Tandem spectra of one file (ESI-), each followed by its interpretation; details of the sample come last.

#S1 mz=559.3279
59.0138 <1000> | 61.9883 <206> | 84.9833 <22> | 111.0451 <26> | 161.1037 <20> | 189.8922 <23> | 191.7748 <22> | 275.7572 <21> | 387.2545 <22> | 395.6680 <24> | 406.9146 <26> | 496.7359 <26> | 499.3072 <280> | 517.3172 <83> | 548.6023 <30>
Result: Ion formula C32H47O8-; adduct and structure open. (p = 0.99). Collision energy 27.5.
Assigned peaks: 59.0138 C2H3O2- | 499.3072 C30H43O6- (C2H4O2 lost) | 517.3172 C30H45O7- (C2H2O lost)

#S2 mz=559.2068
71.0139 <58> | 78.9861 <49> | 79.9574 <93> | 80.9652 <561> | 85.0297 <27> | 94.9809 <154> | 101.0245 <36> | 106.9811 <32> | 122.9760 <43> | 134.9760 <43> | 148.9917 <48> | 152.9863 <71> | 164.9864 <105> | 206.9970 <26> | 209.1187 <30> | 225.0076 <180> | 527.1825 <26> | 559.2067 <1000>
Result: C22H39O14S-; most likely C22H40O14S as [M-H]-. No structure assigned. (p = 0.93). Collision energy 27.5.
Assigned peaks: 71.0139 C3H3O2- | 78.9861 CH3O2S- | 80.9652 HO3S- | 85.0297 C4H5O2- | 94.9809 CH3O3S- | 101.0245 C4H5O3- | 106.9811 C2H3O3S- | 122.9760 C2H3O4S- | 134.9760 C3H3O4S- | 148.9917 C4H5O4S- | 152.9863 C3H5O5S- | 164.9864 C4H5O5S- | 206.9970 C6H7O6S- | 209.1187 C12H17O3- | 225.0076 C6H9O7S- | 527.1825 C21H35O13S- (CH4O lost) | 559.2067 C22H39O14S- precursor

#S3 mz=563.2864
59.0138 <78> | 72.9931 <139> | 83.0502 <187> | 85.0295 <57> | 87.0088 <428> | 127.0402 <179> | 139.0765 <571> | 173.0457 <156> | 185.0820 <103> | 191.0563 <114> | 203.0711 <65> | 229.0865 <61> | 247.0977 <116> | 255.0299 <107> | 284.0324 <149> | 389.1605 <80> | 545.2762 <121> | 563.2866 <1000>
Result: C30H43O10-; most likely C30H44O10 as [M-H]-. No structure assigned. (p = 0.95). Collision energy 27.5.
Assigned peaks: 59.0138 C2H3O2- | 72.9931 C2HO3- | 83.0502 C5H7O- | 85.0295 C4H5O2- | 87.0088 C3H3O3- | 127.0402 C6H7O3- | 139.0765 C8H11O2- | 173.0457 C7H9O5- | 185.0820 C9H13O4- | 191.0563 C7H11O6- | 203.0711 C12H11O3- | 229.0865 C14H13O3- | 247.0977 C14H15O4- | 284.0324 C15H8O6-• | 389.1605 C21H25O7- (C9H18O3 lost) | 545.2762 C30H41O9- (H2O lost) | 563.2866 C30H43O10- precursor

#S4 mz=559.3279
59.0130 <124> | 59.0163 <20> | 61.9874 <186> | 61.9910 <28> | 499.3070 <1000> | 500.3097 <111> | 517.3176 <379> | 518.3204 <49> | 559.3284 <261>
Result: Ion formula C32H47O8-; adduct and structure open. (p = 0.98). Collision energy 27.5.
Assigned peaks: 499.3070 C30H43O6- (C2H4O2 lost) | 517.3176 C30H45O7- (C2H2O lost) | 559.3284 C32H47O8- precursor

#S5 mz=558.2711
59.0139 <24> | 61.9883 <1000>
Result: The ion is best explained as C30H40NO9-. Collision energy 27.5.

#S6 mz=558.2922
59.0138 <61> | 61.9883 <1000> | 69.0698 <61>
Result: Formula only (level 4): ion C27H44NO11-; adduct uncertain. Collision energy 27.5.
Assigned peaks: 59.0138 C2H3O2-

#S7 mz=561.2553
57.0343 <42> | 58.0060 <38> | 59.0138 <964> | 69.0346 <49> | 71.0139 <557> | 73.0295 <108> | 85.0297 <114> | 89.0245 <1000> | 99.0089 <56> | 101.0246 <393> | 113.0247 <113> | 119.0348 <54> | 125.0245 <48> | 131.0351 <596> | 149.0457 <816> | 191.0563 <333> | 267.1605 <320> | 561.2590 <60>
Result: Ion formula C26H41O13-; adduct and structure open. (p = 0.99). Collision energy 27.5.
Assigned peaks: 57.0343 C3H5O- | 59.0138 C2H3O2- | 69.0346 C4H5O- | 71.0139 C3H3O2- | 73.0295 C3H5O2- | 85.0297 C4H5O2- | 89.0245 C3H5O3- | 99.0089 C4H3O3- | 101.0246 C4H5O3- | 113.0247 C5H5O3- | 119.0348 C4H7O4- | 125.0245 C6H5O3- | 131.0351 C5H7O4- | 149.0457 C5H9O5- | 191.0563 C7H11O6- | 267.1605 C15H23O4- | 561.2590 C26H41O13- precursor

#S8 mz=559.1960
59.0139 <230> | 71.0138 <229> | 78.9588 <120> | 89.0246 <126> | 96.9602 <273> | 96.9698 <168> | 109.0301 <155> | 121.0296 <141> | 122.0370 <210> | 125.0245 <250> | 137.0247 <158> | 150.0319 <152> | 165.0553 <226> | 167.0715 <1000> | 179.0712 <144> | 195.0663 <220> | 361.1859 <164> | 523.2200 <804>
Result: C26H36ClO11-; most likely C26H36O11 as [M+Cl]-. No structure assigned. (p = 0.92). Collision energy 27.5.
Assigned peaks: 59.0139 C2H3O2- | 71.0138 C3H3O2- | 78.9588 CClO2- | 89.0246 C3H5O3- | 96.9698 CH2ClO3- | 109.0301 C6H5O2- | 121.0296 C7H5O2- | 122.0370 C7H6O2-• | 125.0245 C6H5O3- | 137.0247 C7H5O3- | 150.0319 C8H6O3-• | 165.0553 C9H9O3- | 167.0715 C9H11O3- | 179.0712 C10H11O3- | 195.0663 C10H11O4- | 523.2200 C26H35O11- (HCl lost)

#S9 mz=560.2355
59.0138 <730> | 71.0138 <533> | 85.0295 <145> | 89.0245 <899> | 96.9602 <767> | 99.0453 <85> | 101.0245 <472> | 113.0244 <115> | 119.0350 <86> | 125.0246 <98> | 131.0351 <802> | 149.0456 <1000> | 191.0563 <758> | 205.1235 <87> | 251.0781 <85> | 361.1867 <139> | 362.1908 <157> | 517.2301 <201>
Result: Best ion formula, uncertain: C25H38NO13-. (p = 0.63). Collision energy 27.5.
Assigned peaks: 59.0138 C2H3O2- | 71.0138 C3H3O2- | 85.0295 C4H5O2- | 89.0245 C3H5O3- | 99.0453 C5H7O2- | 101.0245 C4H5O3- | 113.0244 C5H5O3- | 119.0350 C4H7O4- | 125.0246 C6H5O3- | 131.0351 C5H7O4- | 149.0456 C5H9O5- | 191.0563 C7H11O6- | 205.1235 C13H17O2- | 251.0781 C9H15O8- | 361.1867 C17H29O8- (C8H9NO5 lost) | 517.2301 C24H37O12- (HNCO lost)

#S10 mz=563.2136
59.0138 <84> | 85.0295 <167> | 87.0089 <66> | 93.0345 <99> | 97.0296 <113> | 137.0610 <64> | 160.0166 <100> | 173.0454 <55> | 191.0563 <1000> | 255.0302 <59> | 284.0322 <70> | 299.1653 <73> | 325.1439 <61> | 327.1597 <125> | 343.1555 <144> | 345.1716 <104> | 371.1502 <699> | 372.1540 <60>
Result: Ion formula C28H35O12-; adduct and structure open. (p = 0.97). Collision energy 27.5.
Assigned peaks: 59.0138 C2H3O2- | 85.0295 C4H5O2- | 87.0089 C3H3O3- | 93.0345 C6H5O- | 97.0296 C5H5O2- | 137.0610 C8H9O2- | 173.0454 C7H9O5- | 191.0563 C7H11O6- | 299.1653 C19H23O3- | 343.1555 C20H23O5- | 345.1716 C20H25O5- | 371.1502 C21H23O6- (C7H12O6 lost)

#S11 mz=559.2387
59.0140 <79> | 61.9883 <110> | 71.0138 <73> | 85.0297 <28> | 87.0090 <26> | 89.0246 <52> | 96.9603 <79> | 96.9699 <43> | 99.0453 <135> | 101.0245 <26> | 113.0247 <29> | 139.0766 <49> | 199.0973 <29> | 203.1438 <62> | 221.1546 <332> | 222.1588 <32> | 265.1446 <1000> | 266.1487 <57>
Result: Ion formula C26H39O13-; adduct and structure open. (p = 0.94). Collision energy 27.5.
Assigned peaks: 59.0140 C2H3O2- | 71.0138 C3H3O2- | 89.0246 C3H5O3- | 99.0453 C5H7O2- | 139.0766 C8H11O2- | 203.1438 C14H19O- | 221.1546 C14H21O2- | 265.1446 C15H21O4-

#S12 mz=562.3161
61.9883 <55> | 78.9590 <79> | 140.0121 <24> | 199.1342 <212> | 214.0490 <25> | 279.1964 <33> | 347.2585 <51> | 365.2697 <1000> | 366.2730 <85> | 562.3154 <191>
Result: C27H49NO9P-; most likely C27H50NO9P as [M-H]-. No structure assigned. (p = 0.97). Collision energy 27.5.
Assigned peaks: 78.9590 O3P- | 199.1342 C11H19O3- | 365.2697 C22H37O4- (C5H12NO5P lost) | 562.3154 C27H49NO9P- precursor

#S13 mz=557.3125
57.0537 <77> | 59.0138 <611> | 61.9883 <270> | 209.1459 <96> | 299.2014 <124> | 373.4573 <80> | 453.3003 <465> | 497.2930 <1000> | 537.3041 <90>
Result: Ion formula C32H45O8-; adduct and structure open. (p = 0.93). Collision energy 27.5.
Assigned peaks: 59.0138 C2H3O2- | 299.2014 C20H27O2- | 497.2930 C30H41O6- (C2H4O2 lost)

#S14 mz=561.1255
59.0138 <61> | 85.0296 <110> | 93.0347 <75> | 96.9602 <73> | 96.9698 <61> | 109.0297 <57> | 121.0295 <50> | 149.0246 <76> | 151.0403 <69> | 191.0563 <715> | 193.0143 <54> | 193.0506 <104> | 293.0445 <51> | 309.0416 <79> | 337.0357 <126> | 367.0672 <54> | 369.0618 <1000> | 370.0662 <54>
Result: Ion formula C26H25O14-; adduct and structure open. (p = 1.00). Collision energy 27.5.
Assigned peaks: 59.0138 C2H3O2- | 85.0296 C4H5O2- | 93.0347 C6H5O- | 109.0297 C6H5O2- | 121.0295 C7H5O2- | 149.0246 C8H5O3- | 151.0403 C8H7O3- | 191.0563 C7H11O6- | 193.0143 C9H5O5- | 193.0506 C10H9O4- | 309.0416 C17H9O6- | 367.0672 C16H15O10- (C10H10O4 lost) | 369.0618 C19H13O8- (C7H12O6 lost)

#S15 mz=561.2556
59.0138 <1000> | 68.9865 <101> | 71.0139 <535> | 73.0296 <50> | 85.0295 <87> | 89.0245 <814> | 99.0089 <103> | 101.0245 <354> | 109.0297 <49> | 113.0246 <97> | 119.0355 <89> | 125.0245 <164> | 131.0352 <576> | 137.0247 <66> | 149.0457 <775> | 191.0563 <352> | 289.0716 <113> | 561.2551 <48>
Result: Ion formula C26H41O13-; adduct and structure open. (p = 0.99). Collision energy 27.5.
Assigned peaks: 59.0138 C2H3O2- | 71.0139 C3H3O2- | 73.0296 C3H5O2- | 85.0295 C4H5O2- | 89.0245 C3H5O3- | 99.0089 C4H3O3- | 101.0245 C4H5O3- | 109.0297 C6H5O2- | 113.0246 C5H5O3- | 119.0355 C4H7O4- | 125.0245 C6H5O3- | 131.0352 C5H7O4- | 137.0247 C7H5O3- | 149.0457 C5H9O5- | 191.0563 C7H11O6- | 289.0716 C15H13O6- | 561.2551 C26H41O13- precursor

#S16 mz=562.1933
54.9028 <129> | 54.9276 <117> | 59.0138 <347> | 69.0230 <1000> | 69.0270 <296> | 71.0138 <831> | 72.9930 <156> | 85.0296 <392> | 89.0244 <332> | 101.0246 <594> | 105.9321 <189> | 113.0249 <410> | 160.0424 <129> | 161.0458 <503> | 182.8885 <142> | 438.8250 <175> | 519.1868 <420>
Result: Ion formula C27H32NO12-; adduct and structure open. (p = 0.92). Collision energy 27.5.
Assigned peaks: 59.0138 C2H3O2- | 71.0138 C3H3O2- | 72.9930 C2HO3- | 85.0296 C4H5O2- | 89.0244 C3H5O3- | 101.0246 C4H5O3- | 113.0249 C5H5O3- | 161.0458 C6H9O5- | 519.1868 C26H31O11- (HNCO lost)

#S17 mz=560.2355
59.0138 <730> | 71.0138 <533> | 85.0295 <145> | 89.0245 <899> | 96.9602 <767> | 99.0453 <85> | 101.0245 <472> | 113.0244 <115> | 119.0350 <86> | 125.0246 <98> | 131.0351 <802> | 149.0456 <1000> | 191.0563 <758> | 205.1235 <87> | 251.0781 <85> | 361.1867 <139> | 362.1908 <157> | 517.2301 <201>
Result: Best ion formula, uncertain: C25H38NO13-. (p = 0.63). Collision energy 27.5.
Assigned peaks: 59.0138 C2H3O2- | 71.0138 C3H3O2- | 85.0295 C4H5O2- | 89.0245 C3H5O3- | 99.0453 C5H7O2- | 101.0245 C4H5O3- | 113.0244 C5H5O3- | 119.0350 C4H7O4- | 125.0246 C6H5O3- | 131.0351 C5H7O4- | 149.0456 C5H9O5- | 191.0563 C7H11O6- | 205.1235 C13H17O2- | 251.0781 C9H15O8- | 361.1867 C17H29O8- (C8H9NO5 lost) | 517.2301 C24H37O12- (HNCO lost)

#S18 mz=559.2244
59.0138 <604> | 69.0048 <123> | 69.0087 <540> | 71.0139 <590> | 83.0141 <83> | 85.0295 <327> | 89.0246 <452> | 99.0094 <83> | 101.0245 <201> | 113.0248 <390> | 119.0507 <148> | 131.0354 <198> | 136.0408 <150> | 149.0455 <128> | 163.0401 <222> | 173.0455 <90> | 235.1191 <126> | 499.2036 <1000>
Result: Best ion formula, uncertain: C22H39O16-. (p = 0.82). Collision energy 27.5.
Assigned peaks: 59.0138 C2H3O2- | 71.0139 C3H3O2- | 83.0141 C4H3O2- | 85.0295 C4H5O2- | 89.0246 C3H5O3- | 99.0094 C4H3O3- | 101.0245 C4H5O3- | 113.0248 C5H5O3- | 119.0507 C8H7O- | 131.0354 C5H7O4- | 149.0455 C5H9O5- | 163.0401 C9H7O3- | 173.0455 C7H9O5- | 235.1191 C10H19O6- | 499.2036 C20H35O14- (C2H4O2 lost)

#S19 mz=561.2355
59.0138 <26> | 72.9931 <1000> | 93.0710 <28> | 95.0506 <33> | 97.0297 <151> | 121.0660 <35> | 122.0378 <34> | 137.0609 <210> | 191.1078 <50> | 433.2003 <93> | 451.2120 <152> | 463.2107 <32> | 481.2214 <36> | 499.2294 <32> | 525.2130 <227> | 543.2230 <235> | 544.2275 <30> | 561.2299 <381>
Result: Ion C23H30FN10O6-; neutral C23H31FN10O6, RDBE 13; structure open. Collision energy 27.5.
Assigned peaks: 72.9931 C2HO3- | 97.0297 C5H5O2- | 137.0609 C8H9O2- | 191.1078 C12H15O2- | 433.2003 C20H26FN6O4- (C3H4N4O2 lost) | 525.2130 C23H26FN10O4- (2 H2O lost) | 543.2230 C23H28FN10O5- (H2O lost) | 561.2299 C23H30FN10O6- precursor

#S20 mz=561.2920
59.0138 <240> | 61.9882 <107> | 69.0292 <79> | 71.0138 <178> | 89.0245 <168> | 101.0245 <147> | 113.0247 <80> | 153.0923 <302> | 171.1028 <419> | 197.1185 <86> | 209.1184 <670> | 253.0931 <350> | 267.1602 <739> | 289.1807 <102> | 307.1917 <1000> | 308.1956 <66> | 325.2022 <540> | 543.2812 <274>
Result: Ion formula C27H45O12-; adduct and structure open. (p = 1.00). Collision energy 27.5.
Assigned peaks: 59.0138 C2H3O2- | 71.0138 C3H3O2- | 89.0245 C3H5O3- | 101.0245 C4H5O3- | 113.0247 C5H5O3- | 153.0923 C9H13O2- | 171.1028 C9H15O3- | 197.1185 C11H17O3- | 209.1184 C12H17O3- | 253.0931 C9H17O8- | 267.1602 C15H23O4- | 289.1807 C18H25O3- | 307.1917 C18H27O4- | 325.2022 C18H29O5- | 543.2812 C27H43O11- (H2O lost)

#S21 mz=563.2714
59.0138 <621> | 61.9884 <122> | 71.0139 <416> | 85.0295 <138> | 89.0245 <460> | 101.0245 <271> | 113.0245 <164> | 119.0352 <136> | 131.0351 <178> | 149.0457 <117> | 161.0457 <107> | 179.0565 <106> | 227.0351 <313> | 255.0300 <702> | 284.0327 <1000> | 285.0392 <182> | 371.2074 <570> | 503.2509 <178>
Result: Best ion formula, uncertain: C26H43O13-. (p = 0.78). Collision energy 27.5.
Assigned peaks: 59.0138 C2H3O2- | 71.0139 C3H3O2- | 85.0295 C4H5O2- | 89.0245 C3H5O3- | 101.0245 C4H5O3- | 113.0245 C5H5O3- | 119.0352 C4H7O4- | 131.0351 C5H7O4- | 149.0457 C5H9O5- | 161.0457 C6H9O5- | 179.0565 C6H11O6- | 227.0351 C13H7O4- | 284.0327 C15H8O6-• | 371.2074 C19H31O7- (C7H12O6 lost) | 503.2509 C24H39O11- (C2H4O2 lost)

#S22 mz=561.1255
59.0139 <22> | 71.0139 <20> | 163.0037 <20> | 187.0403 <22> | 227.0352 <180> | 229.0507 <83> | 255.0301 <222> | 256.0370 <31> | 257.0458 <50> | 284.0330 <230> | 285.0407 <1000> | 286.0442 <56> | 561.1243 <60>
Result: C26H25O14-; most likely C26H26O14 as [M-H]-. No structure assigned. (p = 0.96). Collision energy 27.5.
Assigned peaks: 227.0352 C13H7O4- | 229.0507 C13H9O4- | 257.0458 C14H9O5- | 284.0330 C15H8O6-• | 285.0407 C15H9O6- | 561.1243 C26H25O14- precursor

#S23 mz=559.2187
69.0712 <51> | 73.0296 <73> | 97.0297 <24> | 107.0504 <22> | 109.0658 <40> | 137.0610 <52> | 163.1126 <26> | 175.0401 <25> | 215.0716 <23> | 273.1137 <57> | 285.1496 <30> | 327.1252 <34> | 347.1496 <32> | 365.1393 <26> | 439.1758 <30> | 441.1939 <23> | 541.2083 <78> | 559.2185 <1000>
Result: Ion formula C29H35O11-; adduct and structure open. (p = 1.00). Collision energy 27.5.
Assigned peaks: 69.0712 C5H9- | 73.0296 C3H5O2- | 97.0297 C5H5O2- | 107.0504 C7H7O- | 109.0658 C7H9O- | 137.0610 C8H9O2- | 163.1126 C11H15O- | 175.0401 C10H7O3- | 215.0716 C13H11O3- | 273.1137 C16H17O4- | 285.1496 C18H21O3- | 327.1252 C19H19O5- | 347.1496 C19H23O6- | 365.1393 C22H21O5- (C7H14O6 lost) | 439.1758 C25H27O7- (C4H8O4 lost) | 441.1939 C25H29O7- (C4H6O4 lost) | 541.2083 C29H33O10- (H2O lost) | 559.2185 C29H35O11- precursor

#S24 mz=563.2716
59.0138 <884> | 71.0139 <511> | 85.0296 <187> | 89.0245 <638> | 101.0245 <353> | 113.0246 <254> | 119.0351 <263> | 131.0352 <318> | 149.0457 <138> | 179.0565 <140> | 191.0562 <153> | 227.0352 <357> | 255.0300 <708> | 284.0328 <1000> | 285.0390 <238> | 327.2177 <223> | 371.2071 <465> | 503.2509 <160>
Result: Best ion formula, uncertain: C26H43O13-. (p = 0.78). Collision energy 27.5.
Assigned peaks: 59.0138 C2H3O2- | 71.0139 C3H3O2- | 85.0296 C4H5O2- | 89.0245 C3H5O3- | 101.0245 C4H5O3- | 113.0246 C5H5O3- | 119.0351 C4H7O4- | 131.0352 C5H7O4- | 149.0457 C5H9O5- | 179.0565 C6H11O6- | 191.0562 C7H11O6- | 227.0352 C13H7O4- | 284.0328 C15H8O6-• | 327.2177 C18H31O5- | 371.2071 C19H31O7- (C7H12O6 lost) | 503.2509 C24H39O11- (C2H4O2 lost)

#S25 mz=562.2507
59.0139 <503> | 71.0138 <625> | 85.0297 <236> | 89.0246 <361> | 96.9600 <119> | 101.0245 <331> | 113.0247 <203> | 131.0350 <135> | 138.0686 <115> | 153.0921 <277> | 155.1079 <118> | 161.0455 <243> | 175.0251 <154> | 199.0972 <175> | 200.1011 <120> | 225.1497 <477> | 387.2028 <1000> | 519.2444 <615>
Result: Best ion formula, uncertain: C25H40NO13-. (p = 0.84). Collision energy 27.5.
Assigned peaks: 59.0139 C2H3O2- | 71.0138 C3H3O2- | 85.0297 C4H5O2- | 89.0246 C3H5O3- | 101.0245 C4H5O3- | 113.0247 C5H5O3- | 131.0350 C5H7O4- | 138.0686 C8H10O2-• | 153.0921 C9H13O2- | 155.1079 C9H15O2- | 161.0455 C6H9O5- | 175.0251 C6H7O6- | 199.0972 C10H15O4- | 225.1497 C13H21O3- | 387.2028 C19H31O8- (C6H9NO5 lost) | 519.2444 C24H39O12- (HNCO lost)

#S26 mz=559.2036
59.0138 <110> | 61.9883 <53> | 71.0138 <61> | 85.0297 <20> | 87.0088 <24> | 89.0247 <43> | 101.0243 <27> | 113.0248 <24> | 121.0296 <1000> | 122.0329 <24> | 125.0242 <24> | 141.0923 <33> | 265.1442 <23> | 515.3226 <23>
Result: Ion formula C25H35O14-; adduct and structure open. (p = 0.94). Collision energy 27.5.
Assigned peaks: 59.0138 C2H3O2- | 71.0138 C3H3O2- | 89.0247 C3H5O3- | 121.0296 C7H5O2-

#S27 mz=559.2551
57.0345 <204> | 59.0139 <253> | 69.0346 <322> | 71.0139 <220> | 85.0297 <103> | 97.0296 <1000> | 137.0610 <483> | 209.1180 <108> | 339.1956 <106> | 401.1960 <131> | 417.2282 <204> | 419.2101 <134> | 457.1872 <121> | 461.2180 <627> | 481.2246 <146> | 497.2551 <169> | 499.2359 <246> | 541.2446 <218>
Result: Ion formula C30H39O10-; adduct and structure open. (p = 1.00). Collision energy 27.5.
Assigned peaks: 57.0345 C3H5O- | 59.0139 C2H3O2- | 69.0346 C4H5O- | 71.0139 C3H3O2- | 85.0297 C4H5O2- | 97.0296 C5H5O2- | 137.0610 C8H9O2- | 209.1180 C12H17O3- | 417.2282 C24H33O6- (C6H6O4 lost) | 457.1872 C25H29O8- (C5H10O2 lost) | 461.2180 C25H33O8- (C5H6O2 lost) | 481.2246 C28H33O7- (C2H6O3 lost) | 497.2551 C29H37O7- (CH2O3 lost) | 499.2359 C28H35O8- (C2H4O2 lost) | 541.2446 C30H37O9- (H2O lost)

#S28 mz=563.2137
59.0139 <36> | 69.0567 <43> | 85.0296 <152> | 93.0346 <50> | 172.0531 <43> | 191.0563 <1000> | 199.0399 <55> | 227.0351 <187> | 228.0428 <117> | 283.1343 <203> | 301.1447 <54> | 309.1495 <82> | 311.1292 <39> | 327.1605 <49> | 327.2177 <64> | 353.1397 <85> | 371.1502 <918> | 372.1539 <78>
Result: Ion formula C28H35O12-; adduct and structure open. Class: Organooxygen compounds. (p = 0.97). Collision energy 27.5.
Assigned peaks: 85.0296 C4H5O2- | 93.0346 C6H5O- | 191.0563 C7H11O6- | 199.0399 C12H7O3- | 227.0351 C13H7O4- | 228.0428 C13H8O4-• | 283.1343 C18H19O3- | 301.1447 C18H21O4- | 309.1495 C20H21O3- | 327.1605 C20H23O4- | 353.1397 C21H21O5- | 371.1502 C21H23O6- (C7H12O6 lost)

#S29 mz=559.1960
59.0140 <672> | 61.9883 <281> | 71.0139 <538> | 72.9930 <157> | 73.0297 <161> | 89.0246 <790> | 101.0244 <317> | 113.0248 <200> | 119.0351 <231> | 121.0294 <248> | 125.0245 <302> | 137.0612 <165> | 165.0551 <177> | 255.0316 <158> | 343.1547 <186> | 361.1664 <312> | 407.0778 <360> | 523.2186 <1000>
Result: Ion formula C26H36ClO11-; adduct and structure open. (p = 0.95). Collision energy 27.5.
Assigned peaks: 59.0140 C2H3O2- | 71.0139 C3H3O2- | 72.9930 C2HO3- | 73.0297 C3H5O2- | 89.0246 C3H5O3- | 101.0244 C4H5O3- | 113.0248 C5H5O3- | 119.0351 C4H7O4- | 121.0294 C7H5O2- | 125.0245 C6H5O3- | 137.0612 C8H9O2- | 165.0551 C9H9O3- | 343.1547 C20H23O5- | 361.1664 C20H25O6- (C6H11ClO5 lost) | 523.2186 C26H35O11- (HCl lost)

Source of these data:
Source given for the study: Schisandra chinensis
Acquired on: Q Exactive
Title: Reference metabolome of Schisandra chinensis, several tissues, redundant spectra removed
